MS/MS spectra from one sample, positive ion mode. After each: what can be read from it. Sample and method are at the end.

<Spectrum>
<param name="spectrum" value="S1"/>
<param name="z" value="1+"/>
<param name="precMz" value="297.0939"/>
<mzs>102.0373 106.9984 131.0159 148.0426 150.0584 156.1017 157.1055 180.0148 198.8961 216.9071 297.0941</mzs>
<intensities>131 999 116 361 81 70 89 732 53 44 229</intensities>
<ion>"C4H8NS+" "C3H7S2+" "C5H7O2S+" "C5H10NO2S+ (piece *SC(C)(C)C(N)C(=O)O)" "C5H12NO2S+ (piece *SC(C)(C)C(N)C(=O)O)" "" "" "C5H10NO2S2+ (piece *SSC(C)(C)C(N)C(=O)O)" "" "" "C10H21N2O4S2+ precursor"</ion>
</Spectrum>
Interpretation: C10H20N2O4S2, seen as [M+H]+. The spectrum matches Penicillamine disulfide, CC(C)(SSC(C)(C)C(N)C(=O)O)C(N)C(=O)O (MSI level 2). Class: Organic acids and derivatives > Carboxylic acids and derivatives. RT = 0.9 min

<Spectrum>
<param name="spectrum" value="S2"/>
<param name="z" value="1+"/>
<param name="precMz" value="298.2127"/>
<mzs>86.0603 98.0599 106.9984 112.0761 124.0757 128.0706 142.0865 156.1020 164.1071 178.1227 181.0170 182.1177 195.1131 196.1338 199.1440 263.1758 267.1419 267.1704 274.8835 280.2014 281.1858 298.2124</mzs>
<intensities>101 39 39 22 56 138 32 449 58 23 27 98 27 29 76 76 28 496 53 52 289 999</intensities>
<ion>"C4H8NO+" "C5H8NO+" "" "C6H10NO+" "C7H10NO+" "C6H10NO2+" "C7H12NO2+" "C8H14NO2+" "C10H14NO+" "C11H16NO+" "" "C10H16NO2+" "C10H15N2O2+" "C11H18NO2+" "C10H19N2O2+" "C15H23N2O2+" "" "C14H23N2O3+" "" "C15H26N3O2+" "C15H25N2O3+" "C15H28N3O3+ precursor"</ion>
</Spectrum>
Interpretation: Tentative composition C15H28N3O3+. Confidence 0.76. RT = 0.9 min

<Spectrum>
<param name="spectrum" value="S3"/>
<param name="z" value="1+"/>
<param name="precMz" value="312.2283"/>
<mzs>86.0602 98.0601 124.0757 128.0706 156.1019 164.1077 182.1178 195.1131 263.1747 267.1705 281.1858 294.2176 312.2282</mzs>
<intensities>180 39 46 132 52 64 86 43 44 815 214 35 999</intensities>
<ion>"C4H8NO+" "C5H8NO+" "C7H10NO+" "C6H10NO2+" "C8H14NO2+" "C10H14NO+" "C10H16NO2+" "C10H15N2O2+" "C15H23N2O2+" "C14H23N2O3+" "C15H25N2O3+" "C16H28N3O2+" "C16H30N3O3+ precursor"</ion>
</Spectrum>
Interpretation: C16H30N3O3+; most likely C16H29N3O3 as [M+H]+. No structure assigned. Confidence 0.86. RT = 0.9 min

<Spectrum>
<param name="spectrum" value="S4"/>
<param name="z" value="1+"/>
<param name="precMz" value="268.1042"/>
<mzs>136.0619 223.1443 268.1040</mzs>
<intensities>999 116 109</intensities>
<ion>"C5H6N5+" "" "C10H14N5O4+ precursor"</ion>
</Spectrum>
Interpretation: Composition C10H14N5O4+; not identified further. Confidence 0.97. RT = 0.9 min.
Structure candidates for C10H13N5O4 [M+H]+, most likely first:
- 2-(hydroxymethyl)-5-(2-imino-1H-purin-9-yl)oxolane-3,4-diol, N=c1nc2c(c[nH]1)ncn2C1OC(CO)C(O)C1O: 0.14
- Adenosine, Nc1ncnc2c1ncn2C1OC(CO)C(O)C1O: 0.08
- 2-(6-aminopurin-9-yl)-5-methoxyoxolane-3,4-diol, COC1OC(n2cnc3c(N)ncnc32)C(O)C1O: 0.05
- not listed: 0.73

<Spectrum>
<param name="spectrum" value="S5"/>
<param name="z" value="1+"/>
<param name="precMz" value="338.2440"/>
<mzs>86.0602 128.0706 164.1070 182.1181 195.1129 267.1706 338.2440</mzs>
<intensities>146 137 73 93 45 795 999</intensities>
<ion>"C4H8NO+" "C6H10NO2+" "C10H14NO+" "C10H16NO2+" "C10H15N2O2+" "C14H23N2O3+" "C18H32N3O3+ precursor"</ion>
</Spectrum>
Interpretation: C18H32N3O3+; most likely C18H31N3O3 as [M+H]+. No structure assigned. Confidence 0.74. RT = 1.0 min

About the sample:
Species named by the depositors: Coral
MS platform: Q Exactive
Study design: Non-targeted metabolomics of coral fractions separated into mitochondria and algal symbiont organelle preparations. Samples include whole coral, mitochondrial and symbiont fractions, some at several time points (T1, T2, T4, T16).
Title: Coral Organelles
MassIVE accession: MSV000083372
